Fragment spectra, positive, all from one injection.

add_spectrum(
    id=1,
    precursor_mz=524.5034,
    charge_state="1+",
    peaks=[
    (506.493, 0.119, "C33H64NO2+ loss of H2O"),
    (268.263, 0.093, "C17H34NO+"),
    (264.269, 0.382, "C18H34N+"),
    (250.253, 1.000, "C17H32N+"),
    (238.253, 0.078, "C16H32N+"),
    (184.073, 0.044),
    (96.081, 0.061, "C6H10N+"),
    (95.085, 0.047, "C7H11+"),
    (93.070, 0.045, "C7H9+"),
    (82.065, 0.263, "C5H8N+"),
    (81.070, 0.052, "C6H9+"),
    (79.054, 0.047, "C6H7+"),
    (67.054, 0.067, "C5H7+"),
    (56.050, 0.057, "C3H6N+")
]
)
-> Level 3: Cer 33:1;O2 | C33H65NO3 | [M+H]+. Observed at 4.1 min.

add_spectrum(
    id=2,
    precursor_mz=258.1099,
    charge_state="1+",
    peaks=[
    (258.110, 0.272, "C8H21NO6P+ precursor"),
    (184.073, 0.100, "C5H15NO4P+ loss of C3H6O2"),
    (125.000, 0.217, "C2H6O4P+"),
    (104.107, 1.000, "C5H14NO+"),
    (98.984, 0.025),
    (86.096, 0.158, "C5H12N+"),
    (60.081, 0.078, "C3H10N+")
]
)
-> The ion is C8H21NO6P+. Class: Glycerophospholipids. Confidence 1.00. Observed at 4.0 min.

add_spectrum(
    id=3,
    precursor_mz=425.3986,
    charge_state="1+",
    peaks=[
    (123.117, 0.337, "C9H15+"),
    (111.117, 0.415, "C8H15+"),
    (109.101, 0.438, "C8H13+"),
    (97.101, 0.830, "C7H13+"),
    (95.085, 0.823, "C7H11+"),
    (93.054, 0.289, "C3H9O3+"),
    (83.085, 0.784, "C6H11+"),
    (81.070, 1.000, "C6H9+"),
    (75.044, 0.646, "C3H7O2+"),
    (69.070, 0.759, "C5H9+"),
    (67.054, 0.600, "C5H7+"),
    (57.070, 0.427, "C4H9+"),
    (57.034, 0.710, "C3H5O+"),
    (55.055, 0.467, "C4H7+")
]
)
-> C27H53O3+; most likely C27H52O3 as [M+H]+. No structure assigned. Confidence 0.78. Observed at 3.8 min.

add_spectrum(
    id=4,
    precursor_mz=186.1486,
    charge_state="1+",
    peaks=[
    (186.149, 0.907, "C10H20NO2+ precursor"),
    (162.993, 0.579),
    (154.123, 0.327, "C9H16NO+ loss of CH4O"),
    (144.982, 0.338),
    (140.143, 1.000, "C9H18N+ loss of CH2O2"),
    (126.055, 0.229),
    (121.966, 0.490),
    (86.096, 0.220, "C5H12N+"),
    (84.081, 0.269, "C5H10N+"),
    (84.044, 0.246, "C4H6NO+"),
    (72.081, 0.451, "C4H10N+"),
    (70.065, 0.165, "C4H8N+"),
    (62.929, 0.336),
    (56.050, 0.379, "C3H6N+")
]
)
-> The ion is C10H20NO2+. Confidence 1.00. Observed at 3.8 min.

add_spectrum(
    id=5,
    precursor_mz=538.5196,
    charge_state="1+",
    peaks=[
    (538.519, 0.183, "C34H68NO3+ precursor"),
    (520.509, 1.000, "C34H66NO2+ loss of H2O"),
    (300.289, 0.106, "C18H38NO2+"),
    (282.279, 0.287, "C18H36NO+"),
    (264.269, 0.304, "C18H34N+"),
    (256.263, 0.245, "C16H34NO+"),
    (104.107, 0.212),
    (95.085, 0.170, "C7H11+"),
    (93.070, 0.121, "C7H9+"),
    (81.070, 0.222, "C6H9+"),
    (67.054, 0.216, "C5H7+"),
    (60.045, 0.317, "C2H6NO+"),
    (57.070, 0.119, "C4H9+"),
    (55.055, 0.120, "C4H7+")
]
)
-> ceramide; Cer 18:1;O2/16:0; C34H67NO3; [M+H]+. Double-bond positions are not determined. Observed at 4.1 min.

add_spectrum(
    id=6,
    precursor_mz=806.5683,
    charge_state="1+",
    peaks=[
    (184.073, 1.000, "C5H15NO4P+"),
    (125.000, 0.238, "C2H6O4P+"),
    (104.107, 0.023),
    (98.984, 0.043, "H4O4P+"),
    (86.096, 0.341, "C5H12N+"),
    (71.073, 0.040),
    (60.081, 0.064, "C3H10N+")
]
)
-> [M+H]+ of PC 38:6, C46H80NO8P (rule-based lipid annotation). Sum composition; the individual chains are not resolved. Observed at 4.1 min.

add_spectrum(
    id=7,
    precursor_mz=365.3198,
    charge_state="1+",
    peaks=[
    (365.320, 1.000, "C27H41+ precursor"),
    (159.117, 0.811, "C12H15+"),
    (147.117, 0.304, "C11H15+"),
    (145.101, 0.909, "C11H13+"),
    (133.101, 0.275, "C10H13+"),
    (131.086, 0.365, "C10H11+"),
    (117.070, 0.262, "C9H9+"),
    (109.101, 0.427, "C8H13+"),
    (107.086, 0.320, "C8H11+"),
    (105.070, 0.439, "C8H9+"),
    (95.085, 0.590, "C7H11+"),
    (93.070, 0.276, "C7H9+"),
    (81.070, 0.647, "C6H9+"),
    (69.070, 0.530, "C5H9+")
]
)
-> The ion is C27H41+. Class: Steroids and steroid derivatives. Confidence 0.99. Observed at 3.7 min.
Ranked candidates for C27H44O2 [M+H-2H2O]+: CC(C)=CCCC(C)C1CCC2C3C(O)C=C4CC(O)CCC4(C)C3CCC12C (0.09); cholesta-5,7-dien-3beta,25-diol, CC(CCCC(C)(C)O)C1CCC2C3=CC=C4CC(O)CCC4(C)C3CCC21C (0.04); something else (0.87)

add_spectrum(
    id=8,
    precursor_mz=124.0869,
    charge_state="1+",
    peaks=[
    (124.087, 1.000, "C6H10N3+ precursor"),
    (107.060, 0.071, "C6H7N2+ loss of NH3"),
    (97.076, 0.041, "C5H9N2+ loss of HCN"),
    (97.040, 0.011),
    (96.045, 0.026),
    (83.060, 0.125, "C4H7N2+ loss of C2H3N"),
    (82.065, 0.007, "C5H8N+ loss of CH2N2"),
    (81.045, 0.063, "C4H5N2+ loss of C2H5N"),
    (80.049, 0.047, "C5H6N+ loss of CH4N2"),
    (70.065, 0.006, "C4H8N+ loss of C2H2N2"),
    (68.050, 0.013, "C4H6N+ loss of C2H4N2"),
    (56.050, 0.039, "C3H6N+ loss of C3H4N2"),
    (54.034, 0.034, "C3H4N+ loss of C3H6N2")
]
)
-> The ion is C6H10N3+. Confidence 1.00. Observed at 4.1 min.

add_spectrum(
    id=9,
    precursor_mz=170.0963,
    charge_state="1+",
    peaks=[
    (170.096, 1.000, "C12H12N+ precursor"),
    (153.070, 0.016, "C12H9+ loss of NH3"),
    (125.071, 0.015),
    (124.112, 0.016),
    (124.087, 0.073),
    (98.071, 0.053),
    (93.057, 0.273, "C6H7N+•"),
    (92.049, 0.184, "C6H6N+ loss of C6H6"),
    (83.060, 0.048),
    (81.045, 0.040),
    (72.081, 0.015),
    (70.065, 0.017, "C4H8N+"),
    (59.061, 0.032),
    (56.050, 0.022, "C3H6N+")
]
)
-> The ion is C12H12N+. Class: Benzene and substituted derivatives. Confidence 1.00. Observed at 4.1 min.

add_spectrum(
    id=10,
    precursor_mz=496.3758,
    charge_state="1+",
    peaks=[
    (453.333, 0.179, "C23H50O6P+ loss of C2H5N"),
    (355.356, 0.071, "C23H47O2+"),
    (184.073, 0.977, "C5H15NO4P+"),
    (125.000, 0.275, "C2H6O4P+"),
    (104.107, 1.000, "C5H14NO+"),
    (98.984, 0.218, "H4O4P+"),
    (86.096, 0.502, "C5H12N+"),
    (85.101, 0.088, "C6H13+"),
    (75.044, 0.193, "C3H7O2+"),
    (71.086, 0.113, "C5H11+"),
    (62.060, 0.491, "C2H8NO+"),
    (60.081, 0.157, "C3H10N+"),
    (57.070, 0.172, "C4H9+"),
    (57.034, 0.077, "C3H5O+")
]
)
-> The ion is C25H55NO6P+. Class: Glycerophospholipids. Confidence 1.00. Observed at 3.8 min.

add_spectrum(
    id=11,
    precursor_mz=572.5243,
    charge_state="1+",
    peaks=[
    (554.514, 0.872, "C34H68NO4+ loss of H2O"),
    (536.504, 0.153, "C34H66NO3+ loss of 2 H2O"),
    (300.289, 0.177, "C18H38NO2+"),
    (282.279, 0.694, "C18H36NO+"),
    (264.268, 0.393, "C18H34N+"),
    (95.085, 0.121, "C7H11+"),
    (86.060, 0.187, "C4H8NO+"),
    (83.085, 0.100, "C6H11+"),
    (81.070, 0.116, "C6H9+"),
    (69.070, 0.135, "C5H9+"),
    (67.054, 0.116, "C5H7+"),
    (60.045, 1.000, "C2H6NO+"),
    (56.050, 0.123, "C3H6N+"),
    (55.055, 0.131, "C4H7+")
]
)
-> C34H70NO5+; most likely C34H69NO5 as [M+H]+. No structure assigned. Class: Sphingolipids. Confidence 0.97. Observed at 3.7 min.

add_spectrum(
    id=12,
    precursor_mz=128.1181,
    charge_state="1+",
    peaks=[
    (128.118, 0.151, "C6H14N3+ precursor"),
    (111.092, 1.000, "C6H11N2+ loss of NH3"),
    (111.055, 0.023),
    (110.071, 0.029),
    (100.076, 0.088),
    (86.060, 0.080),
    (85.076, 0.110, "C4H9N2+ loss of C2H5N"),
    (83.060, 0.021),
    (82.065, 0.327, "C5H8N+ loss of CH6N2"),
    (70.065, 0.579, "C4H8N+ loss of C2H6N2"),
    (59.061, 0.058, "C2H7N2+ loss of C4H7N"),
    (58.065, 0.046, "C3H8N+ loss of C3H6N2"),
    (57.045, 0.026),
    (55.055, 0.082, "C4H7+ loss of C2H7N3")
]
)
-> C6H14N3+; most likely C6H13N3 as [M+H]+. No structure assigned. Confidence 0.90. Observed at 4.0 min.
Ranked candidates for C6H13N3 [M+H]+: 2-(2-methyl-4,5-dihydroimidazol-1-yl)ethanamine, CC1=NCCN1CCN (0.23); (2-methyl-1,4,5,6-tetrahydropyrimidin-6-yl)methanamine, CC1=NCCC(CN)N1 (0.06); 2,6-dimethyl-1,4,5,6-tetrahydropyrimidin-4-amine, CC1=NC(N)CC(C)N1 (0.04); something else (0.67)

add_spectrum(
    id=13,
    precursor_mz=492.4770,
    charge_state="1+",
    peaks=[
    (492.477, 0.092, "C32H62NO2+ precursor"),
    (282.279, 0.101, "C18H36NO+"),
    (264.268, 1.000, "C18H34N+"),
    (252.268, 0.089, "C17H34N+"),
    (236.237, 0.238, "C16H30N+"),
    (96.081, 0.055, "C6H10N+"),
    (95.085, 0.052, "C7H11+"),
    (93.070, 0.043, "C7H9+"),
    (82.065, 0.244, "C5H8N+"),
    (81.070, 0.057, "C6H9+"),
    (79.054, 0.050, "C6H7+"),
    (67.054, 0.063, "C5H7+"),
    (57.070, 0.036),
    (56.050, 0.050, "C3H6N+")
]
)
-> Level 3: Cer 18:1;O2/14:0 | C32H63NO3 | [M+H-H2O]+. Double-bond positions are not determined. Observed at 4.0 min.

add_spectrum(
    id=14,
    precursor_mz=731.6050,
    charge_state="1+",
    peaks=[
    (185.077, 0.029),
    (184.073, 1.000, "C5H15NO4P+"),
    (125.000, 0.218, "C2H6O4P+"),
    (104.107, 0.025),
    (98.984, 0.035),
    (86.096, 0.304, "C5H12N+"),
    (71.073, 0.034),
    (60.081, 0.062, "C3H10N+")
]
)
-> SM 36:1;O2, C41H83N2O6P, [M+H]+; sphingomyelin by its class-specific fragments. Sum composition; the individual chains are not resolved. Observed at 4.0 min.

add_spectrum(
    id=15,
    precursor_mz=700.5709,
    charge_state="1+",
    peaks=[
    (520.508, 0.144, "C34H66NO2+"),
    (502.497, 0.061, "C34H64NO+"),
    (337.273, 0.057, "C21H37O3+"),
    (282.279, 0.069, "C18H36NO+"),
    (264.268, 1.000, "C18H34N+"),
    (252.268, 0.077, "C17H34N+"),
    (96.081, 0.050, "C6H10N+"),
    (95.085, 0.043, "C7H11+"),
    (93.070, 0.039),
    (82.065, 0.168, "C5H8N+"),
    (81.070, 0.058, "C6H9+"),
    (79.054, 0.040),
    (67.054, 0.056, "C5H7+"),
    (56.050, 0.038)
]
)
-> Lipid: HexCer 18:1;O2/16:0 (C40H77NO8, [M+H]+). Double-bond positions are not determined. Observed at 3.9 min.

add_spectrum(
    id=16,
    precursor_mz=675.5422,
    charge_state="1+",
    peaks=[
    (184.073, 1.000, "C5H15NO4P+"),
    (125.000, 0.221, "C2H6O4P+"),
    (104.107, 0.024),
    (98.984, 0.035),
    (86.096, 0.308, "C5H12N+"),
    (71.073, 0.034),
    (60.081, 0.058, "C3H10N+"),
    (59.049, 0.021)
]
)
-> SM 32:1;O2, C37H75N2O6P, [M+H]+; sphingomyelin by its class-specific fragments. Only the total of carbons and double bonds is known. Observed at 3.9 min.

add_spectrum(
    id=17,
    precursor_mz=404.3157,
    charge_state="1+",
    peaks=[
    (404.317, 1.000, "C25H42NO3+ precursor"),
    (126.128, 0.126, "C8H16N+"),
    (105.070, 0.151, "C8H9+"),
    (95.085, 0.175, "C7H11+"),
    (94.065, 0.221, "C6H8N+"),
    (93.070, 0.235, "C7H9+"),
    (91.054, 0.241, "C7H7+"),
    (81.070, 0.247, "C6H9+"),
    (79.054, 0.182, "C6H7+"),
    (72.081, 0.141, "C4H10N+"),
    (70.065, 0.167, "C4H8N+"),
    (69.070, 0.139, "C5H9+"),
    (67.054, 0.270, "C5H7+"),
    (55.055, 0.119, "C4H7+")
]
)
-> The ion is C25H42NO3+. Confidence 0.99. Observed at 3.7 min.

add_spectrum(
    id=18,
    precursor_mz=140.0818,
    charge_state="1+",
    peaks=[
    (140.081, 0.624, "C6H10N3O+ precursor"),
    (122.071, 0.500, "C6H8N3+ loss of H2O"),
    (112.087, 0.057, "C5H10N3+ loss of CO"),
    (99.091, 0.061),
    (99.055, 0.208, "C4H7N2O+ loss of C2H3N"),
    (98.071, 1.000, "C4H8N3+ loss of C2H2O"),
    (95.060, 0.072, "C5H7N2+ loss of CH3NO"),
    (82.065, 0.065, "C5H8N+ loss of CH2N2O"),
    (81.045, 0.058, "C4H5N2+ loss of C2H5NO"),
    (74.096, 0.246),
    (70.065, 0.082, "C4H8N+ loss of C2H2N2O"),
    (58.029, 0.184, "C2H4NO+ loss of C4H6N2"),
    (57.045, 0.106, "C2H5N2+ loss of C4H5NO"),
    (56.050, 0.102, "C3H6N+ loss of C3H4N2O")
]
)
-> C6H10N3O+; most likely C6H9N3O as [M+H]+. No structure assigned. Class: Organonitrogen compounds. Confidence 0.94. Observed at 4.0 min.

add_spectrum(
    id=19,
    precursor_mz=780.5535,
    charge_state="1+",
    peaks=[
    (184.073, 1.000, "C5H15NO4P+"),
    (125.000, 0.222, "C2H6O4P+"),
    (98.984, 0.043, "H4O4P+"),
    (86.096, 0.309, "C5H12N+"),
    (71.073, 0.041),
    (60.081, 0.061, "C3H10N+")
]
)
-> phosphatidylcholine; PC 36:5; C44H78NO8P; [M+H]+. Only the total of carbons and double bonds is known. Observed at 3.9 min.

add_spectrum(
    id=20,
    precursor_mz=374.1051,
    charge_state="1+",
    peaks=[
    (374.106, 1.000, "C13H21NNaO10+ precursor"),
    (356.266, 0.016),
    (356.095, 0.677, "C13H19NNaO9+ loss of H2O"),
    (314.085, 0.192, "C11H17NNaO8+ loss of C2H4O2"),
    (296.074, 0.267, "C11H15NNaO7+ loss of C2H6O3"),
    (270.096, 0.034, "C10H17NNaO6+"),
    (253.068, 0.048, "C10H14NaO6+"),
    (252.085, 0.053, "C10H15NNaO5+"),
    (236.054, 0.030, "C9H11NNaO5+"),
    (234.074, 0.023, "C10H13NNaO4+"),
    (210.074, 0.024, "C8H13NNaO4+"),
    (193.048, 0.021),
    (176.032, 0.039, "C7H7NNaO3+"),
    (143.031, 0.024, "C4H8NaO4+")
]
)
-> Level 3: related to the [M+Na]+ ion of N-acetylneuraminate, CC(=O)NC1C(O)CC(O)(C(=O)O)OC1C(O)C(O)CO, with +C2H2O (+42.0106 Da). Likely C13H21NO10, observed as [M+Na]+. Most simply an acetyl group added, position undetermined. The formula is firmer than the structure. Observed at 4.0 min.

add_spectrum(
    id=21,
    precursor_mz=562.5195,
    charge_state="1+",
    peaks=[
    (544.510, 0.086, "C36H66NO2+ loss of H2O"),
    (282.279, 0.106, "C18H36NO+"),
    (264.269, 1.000, "C18H34N+"),
    (262.253, 0.202, "C18H32N+"),
    (252.269, 0.073, "C17H34N+"),
    (96.081, 0.053, "C6H10N+"),
    (95.085, 0.053, "C7H11+"),
    (93.070, 0.043, "C7H9+"),
    (82.065, 0.243, "C5H8N+"),
    (81.070, 0.070, "C6H9+"),
    (79.054, 0.059, "C6H7+"),
    (69.070, 0.044, "C5H9+"),
    (67.054, 0.073, "C5H7+"),
    (56.050, 0.055, "C3H6N+")
]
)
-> Head-group and chain ions give ceramide: Cer 18:1;O2/18:2, C36H67NO3, [M+H]+. Observed at 4.1 min.

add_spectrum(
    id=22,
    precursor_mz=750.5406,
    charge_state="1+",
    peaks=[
    (390.277, 0.433, "C20H41NO4P+"),
    (387.289, 0.641, "C25H39O3+"),
    (361.274, 1.000, "C23H37O3+"),
    (184.073, 0.793, "C5H15NO4P+"),
    (119.086, 0.297, "C9H11+"),
    (105.070, 0.349, "C8H9+"),
    (95.085, 0.422, "C7H11+"),
    (93.070, 0.527, "C7H9+"),
    (91.054, 0.781, "C7H7+"),
    (86.096, 0.271, "C5H12N+"),
    (81.070, 0.585, "C6H9+"),
    (79.054, 0.515, "C6H7+"),
    (67.054, 0.749, "C5H7+"),
    (55.055, 0.275, "C4H7+")
]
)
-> The ion is C43H77NO7P+. Class: Glycerophospholipids. Confidence 0.96. Observed at 3.8 min.

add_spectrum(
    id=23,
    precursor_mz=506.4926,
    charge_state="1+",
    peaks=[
    (506.493, 0.104, "C33H64NO2+ precursor"),
    (268.263, 0.101, "C17H34NO+"),
    (264.268, 0.385, "C18H34N+"),
    (250.253, 1.000, "C17H32N+"),
    (238.253, 0.084, "C16H32N+"),
    (96.081, 0.061, "C6H10N+"),
    (95.085, 0.056, "C7H11+"),
    (93.070, 0.047, "C7H9+"),
    (82.065, 0.266, "C5H8N+"),
    (81.070, 0.054, "C6H9+"),
    (79.054, 0.055, "C6H7+"),
    (67.054, 0.059, "C5H7+"),
    (57.070, 0.038),
    (56.050, 0.061, "C3H6N+")
]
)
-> ceramide; Cer 33:1;O2; C33H65NO3; [M+H-H2O]+. Observed at 4.1 min.

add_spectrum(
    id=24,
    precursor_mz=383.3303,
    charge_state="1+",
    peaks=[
    (383.330, 1.000, "C27H43O+ precursor"),
    (365.319, 0.116, "C27H41+ loss of H2O"),
    (177.127, 0.126, "C12H17O+"),
    (149.096, 0.074, "C10H13O+"),
    (109.101, 0.094, "C8H13+"),
    (107.085, 0.104, "C8H11+"),
    (105.070, 0.072, "C8H9+"),
    (97.065, 0.085, "C6H9O+"),
    (95.086, 0.217, "C7H11+"),
    (93.070, 0.107, "C7H9+"),
    (83.049, 0.070, "C5H7O+"),
    (81.070, 0.203, "C6H9+"),
    (69.070, 0.095, "C5H9+"),
    (67.054, 0.073, "C5H7+")
]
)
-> The ion is C27H43O+. Confidence 1.00. Observed at 3.9 min.
Ranked candidates for C27H42O [M+H]+: Cholest-4,6-Dien-3-One, CC(C)CCCC(C)C1CCC2C3C=CC4=CC(=O)CCC4(C)C3CCC12C (0.50); 25-Dehydrovitamin D3, C=C(C)CCCC(C)C1CCC2C(=CC=C3CC(O)CCC3=C)CCCC21C (0.06); C=C1CCC(O)CC1=CC=C1CCCC2(C)C(CC=CC(C)C(C)C)CCC12 (0.05); something else (0.39)

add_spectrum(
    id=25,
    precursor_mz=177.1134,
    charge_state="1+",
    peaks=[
    (177.114, 1.000, "C9H13N4+ precursor"),
    (160.087, 0.121, "C9H10N3+ loss of NH3"),
    (150.103, 0.131, "C8H12N3+ loss of HCN"),
    (137.095, 0.196, "C7H11N3+•"),
    (136.087, 0.355, "C7H10N3+ loss of C2H3N"),
    (135.092, 0.104, "C8H11N2+ loss of CH2N2"),
    (135.067, 0.098, "C6H7N4+ loss of C3H6"),
    (134.071, 0.145, "C7H8N3+ loss of C2H5N"),
    (122.071, 0.200, "C6H8N3+ loss of C3H5N"),
    (109.076, 0.170, "C6H9N2+ loss of C3H4N2"),
    (97.076, 0.095, "C5H9N2+ loss of C4H4N2"),
    (95.060, 0.304, "C5H7N2+ loss of C4H6N2"),
    (68.050, 0.110, "C4H6N+"),
    (54.034, 0.125, "C3H4N+")
]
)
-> The ion is C9H13N4+. Confidence 1.00. Observed at 4.1 min.

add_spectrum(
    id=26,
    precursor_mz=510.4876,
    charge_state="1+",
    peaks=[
    (492.477, 0.117, "C32H62NO2+ loss of H2O"),
    (282.279, 0.094, "C18H36NO+"),
    (264.269, 1.000, "C18H34N+"),
    (252.269, 0.084, "C17H34N+"),
    (236.237, 0.219, "C16H30N+"),
    (96.081, 0.056, "C6H10N+"),
    (95.086, 0.045, "C7H11+"),
    (93.070, 0.041, "C7H9+"),
    (82.065, 0.224, "C5H8N+"),
    (81.070, 0.054, "C6H9+"),
    (79.054, 0.048, "C6H7+"),
    (69.070, 0.038),
    (67.054, 0.062, "C5H7+"),
    (56.050, 0.050, "C3H6N+")
]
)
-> Lipid: Cer 18:1;O2/14:0 (C32H63NO3, [M+H]+). Double-bond positions are not determined. Observed at 4.0 min.

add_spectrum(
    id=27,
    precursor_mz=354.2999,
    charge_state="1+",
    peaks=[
    (354.300, 1.000, "C21H40NO3+ precursor"),
    (240.196, 0.188, "C14H26NO2+"),
    (212.165, 0.820, "C12H22NO2+"),
    (180.138, 0.173, "C11H18NO+"),
    (168.175, 0.701, "C11H22N+"),
    (140.143, 0.187, "C9H18N+"),
    (109.101, 0.142, "C8H13+"),
    (95.086, 0.379, "C7H11+"),
    (83.085, 0.128, "C6H11+"),
    (81.070, 0.436, "C6H9+"),
    (70.065, 0.727, "C4H8N+"),
    (69.070, 0.313, "C5H9+"),
    (67.054, 0.296, "C5H7+"),
    (55.055, 0.192, "C4H7+")
]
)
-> The ion is C21H40NO3+. Confidence 0.97. Observed at 3.7 min.

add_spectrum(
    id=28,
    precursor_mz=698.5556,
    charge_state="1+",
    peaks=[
    (536.503, 0.058, "C34H66NO3+"),
    (520.509, 0.057, "C34H66NO2+"),
    (518.493, 0.234, "C34H64NO2+"),
    (264.268, 1.000, "C18H34N+"),
    (252.268, 0.118, "C17H34N+"),
    (96.081, 0.056, "C6H10N+"),
    (95.085, 0.056, "C7H11+"),
    (82.065, 0.218, "C5H8N+"),
    (81.070, 0.066, "C6H9+"),
    (79.054, 0.057, "C6H7+"),
    (69.070, 0.047, "C5H9+"),
    (67.054, 0.068, "C5H7+"),
    (56.050, 0.080, "C3H6N+"),
    (55.055, 0.046, "C4H7+")
]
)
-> Lipid: HexCer 18:1;O2/16:1 (C40H75NO8, [M+H]+). Double-bond positions are not determined. Observed at 3.8 min.

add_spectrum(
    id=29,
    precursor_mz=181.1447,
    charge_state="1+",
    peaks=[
    (181.145, 1.000, "C9H17N4+ precursor"),
    (164.119, 0.678, "C9H14N3+ loss of NH3"),
    (164.017, 0.750),
    (153.113, 0.523, "C7H13N4+ loss of C2H4"),
    (139.098, 0.761, "C6H11N4+ loss of C3H6"),
    (138.103, 0.908, "C7H12N3+ loss of C2H5N"),
    (123.092, 0.812, "C7H11N2+ loss of C2H6N2"),
    (122.071, 0.788, "C6H8N3+ loss of C3H9N"),
    (110.071, 0.502, "C5H8N3+ loss of C4H9N"),
    (99.055, 0.639),
    (98.071, 0.591, "C4H8N3+ loss of C5H9N"),
    (97.076, 0.942, "C5H9N2+ loss of C4H8N2"),
    (70.065, 0.963, "C4H8N+"),
    (56.050, 0.547, "C3H6N+")
]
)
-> The ion is C9H17N4+. Confidence 0.98. Observed at 3.9 min.

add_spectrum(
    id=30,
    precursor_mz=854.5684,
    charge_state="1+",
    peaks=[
    (184.073, 1.000, "C5H15NO4P+"),
    (125.000, 0.219, "C2H6O4P+"),
    (98.984, 0.036),
    (86.096, 0.318, "C5H12N+"),
    (71.073, 0.035),
    (60.081, 0.062, "C3H10N+")
]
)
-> Level 3: PC 42:10 | C50H80NO8P | [M+H]+. Sum composition; the individual chains are not resolved. Observed at 3.8 min.

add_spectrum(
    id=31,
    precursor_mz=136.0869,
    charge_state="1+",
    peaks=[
    (136.087, 1.000, "C7H10N3+ precursor"),
    (119.060, 0.054, "C7H7N2+ loss of NH3"),
    (119.049, 0.044),
    (119.035, 0.113),
    (118.065, 0.179),
    (109.076, 0.336, "C6H9N2+ loss of HCN"),
    (109.011, 0.067),
    (108.081, 0.031),
    (96.068, 0.191),
    (95.060, 0.278, "C5H7N2+ loss of C2H3N"),
    (94.040, 0.039, "C4H4N3+ loss of C3H6"),
    (91.054, 0.310),
    (68.050, 0.160, "C4H6N+ loss of C3H4N2"),
    (54.034, 0.055, "C3H4N+ loss of C4H6N2")
]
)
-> The ion is C7H10N3+. Confidence 1.00. Observed at 3.9 min.

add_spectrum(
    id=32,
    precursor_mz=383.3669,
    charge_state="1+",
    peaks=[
    (383.369, 1.000, "C28H47+ precursor"),
    (161.132, 0.333, "C12H17+"),
    (147.117, 0.436, "C11H15+"),
    (135.117, 0.258, "C10H15+"),
    (133.101, 0.173, "C10H13+"),
    (119.086, 0.193, "C9H11+"),
    (109.101, 0.336, "C8H13+"),
    (107.086, 0.188, "C8H11+"),
    (105.070, 0.209, "C8H9+"),
    (95.085, 0.405, "C7H11+"),
    (93.070, 0.192, "C7H9+"),
    (81.070, 0.453, "C6H9+"),
    (69.070, 0.169, "C5H9+"),
    (67.054, 0.209, "C5H7+")
]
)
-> The ion is C28H47+. Class: Steroids and steroid derivatives. Confidence 1.00. Observed at 4.1 min.
Ranked candidates: Campesterol, CC(C)C(C)CCC(C)C1CCC2C3CC=C4CC(O)CCC4(C)C3CCC12C as [M+H-H2O]+ (0.26); 6alpha-hydroxycampestanol, CC(C)C(C)CCC(C)C1CCC2C3CC(O)C4CC(O)CCC4(C)C3CCC12C as [M+H-2H2O]+ (0.04); something else (0.70)

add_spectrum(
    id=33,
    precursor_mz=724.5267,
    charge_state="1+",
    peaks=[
    (364.261, 0.445, "C18H39NO4P+"),
    (361.274, 1.000, "C23H37O3+"),
    (266.284, 0.175, "C18H36N+"),
    (119.086, 0.223, "C9H11+"),
    (107.085, 0.138, "C8H11+"),
    (105.070, 0.250, "C8H9+"),
    (95.086, 0.286, "C7H11+"),
    (93.070, 0.325, "C7H9+"),
    (91.054, 0.481, "C7H7+"),
    (81.070, 0.363, "C6H9+"),
    (79.054, 0.330, "C6H7+"),
    (69.070, 0.188, "C5H9+"),
    (67.054, 0.458, "C5H7+"),
    (55.055, 0.164, "C4H7+")
]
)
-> The ion is C41H75NO7P+. Class: Glycerophospholipids. Confidence 1.00. Observed at 3.8 min.

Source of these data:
Sample origin: Mus musculus
MS platform: Q Exactive
This injection: treatment: Trypanosoma cruzi infection; time: 12 days post infection; distance from anus: 10 cm; material: small intestine tissue; setting: ileum; method: C8 reverse phase, positive mode, Q Exactive ddMS2; health: Chagas disease
Data set: Mice GIMap Small-Intestine Positive
